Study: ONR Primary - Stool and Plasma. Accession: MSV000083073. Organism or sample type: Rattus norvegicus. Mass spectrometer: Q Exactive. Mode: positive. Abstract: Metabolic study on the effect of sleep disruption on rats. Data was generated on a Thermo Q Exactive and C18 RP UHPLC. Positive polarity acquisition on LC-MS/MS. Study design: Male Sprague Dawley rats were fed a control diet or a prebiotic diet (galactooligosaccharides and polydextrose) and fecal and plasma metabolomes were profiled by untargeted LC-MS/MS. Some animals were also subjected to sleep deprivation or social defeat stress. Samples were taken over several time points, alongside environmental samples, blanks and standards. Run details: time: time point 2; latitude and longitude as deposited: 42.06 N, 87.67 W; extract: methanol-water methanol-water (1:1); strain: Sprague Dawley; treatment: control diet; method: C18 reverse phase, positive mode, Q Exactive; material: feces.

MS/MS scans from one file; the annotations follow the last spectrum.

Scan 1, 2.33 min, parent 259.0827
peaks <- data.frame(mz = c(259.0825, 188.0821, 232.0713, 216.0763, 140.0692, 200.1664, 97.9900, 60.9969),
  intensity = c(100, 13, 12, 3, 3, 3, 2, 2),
  label = c("C12H11N4O3+ precursor", "C10H10N3O+ loss of C2HNO2", "C11H10N3O3+ loss of HCN", "C11H10N3O2+ loss of HNCO", NA, NA, NA, NA))
Scan 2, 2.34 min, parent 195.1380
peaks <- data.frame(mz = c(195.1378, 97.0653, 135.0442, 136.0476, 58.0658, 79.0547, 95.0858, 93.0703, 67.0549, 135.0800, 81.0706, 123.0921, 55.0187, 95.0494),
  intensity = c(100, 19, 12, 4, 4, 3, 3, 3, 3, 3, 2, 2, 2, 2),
  label = c("C12H19O2+ precursor", "C6H9O+ loss of C6H10O", NA, NA, NA, "C6H7+", "C7H11+", "C7H9+", "C5H7+", "C9H11O+ loss of C3H8O", "C6H9+", NA, "C3H3O+", "C6H7O+"))
Scan 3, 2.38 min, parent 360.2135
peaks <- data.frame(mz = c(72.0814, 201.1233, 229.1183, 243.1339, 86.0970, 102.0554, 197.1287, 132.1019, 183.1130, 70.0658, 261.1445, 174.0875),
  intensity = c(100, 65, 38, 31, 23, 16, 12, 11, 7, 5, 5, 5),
  label = c("C4H10N+", "C9H17N2O3+", "C10H17N2O4+", "C11H19N2O4+", "C5H12N+", "C4H8NO2+", "C10H17N2O2+", "C6H14NO2+", "C9H15N2O2+", "C4H8N+", "C11H21N2O5+ loss of C5H9NO", "C6H12N3O3+"))
Scan 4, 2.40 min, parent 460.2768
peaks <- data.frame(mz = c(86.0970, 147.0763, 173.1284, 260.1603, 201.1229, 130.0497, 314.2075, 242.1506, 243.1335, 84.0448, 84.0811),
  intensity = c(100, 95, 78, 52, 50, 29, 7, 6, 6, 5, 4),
  label = c("C5H12N+", "C5H11N2O3+", "C8H17N2O2+", "C11H22N3O4+", "C9H17N2O3+", "C5H8NO3+", "C15H28N3O4+", "C11H20N3O3+", "C11H19N2O4+", "C4H6NO+", "C5H10N+"))
Scan 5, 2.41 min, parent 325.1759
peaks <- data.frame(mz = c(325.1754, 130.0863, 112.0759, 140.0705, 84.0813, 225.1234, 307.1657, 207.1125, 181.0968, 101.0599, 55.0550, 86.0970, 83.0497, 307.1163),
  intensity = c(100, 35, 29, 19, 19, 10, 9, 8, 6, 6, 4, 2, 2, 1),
  label = c("C16H25N2O5+ precursor", "C6H12NO2+", "C6H10NO+", "C7H10NO2+", "C5H10N+", "C11H17N2O3+", "C16H23N2O4+ loss of H2O", "C11H15N2O2+", "C9H13N2O2+", "C5H9O2+", "C4H7+", "C5H12N+", "C5H7O+", NA))

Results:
1 (259.0827): C12H11N4O3+; most likely C12H10N4O3 as [M+H]+. No structure assigned. Likely class: Pteridines and derivatives.
Ranked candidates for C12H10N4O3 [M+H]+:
8-methoxy-7-methyl-1H-benzo[g]pteridine-2,4-dione, COc1cc2nc3[nH]c(=O)[nH]c(=O)c3nc2cc1C, p=0.09
11-hydroxylumichrome, Cc1cc2nc3[nH]c(=O)[nH]c(=O)c3nc2cc1CO, p=0.07
not listed, p=0.84
2 (195.1380): C12H19O2+; most likely C12H18O2 as [M+H]+. No structure assigned. Estimated probability 0.90.
3 (360.2135): C16H30N3O6+; most likely C16H29N3O6 as [M+H]+. No structure assigned.
4 (460.2768): C20H38N5O7+; most likely C20H37N5O7 as [M+H]+. No structure assigned.
5 (325.1759): Ion formula probably C16H25N2O5+.
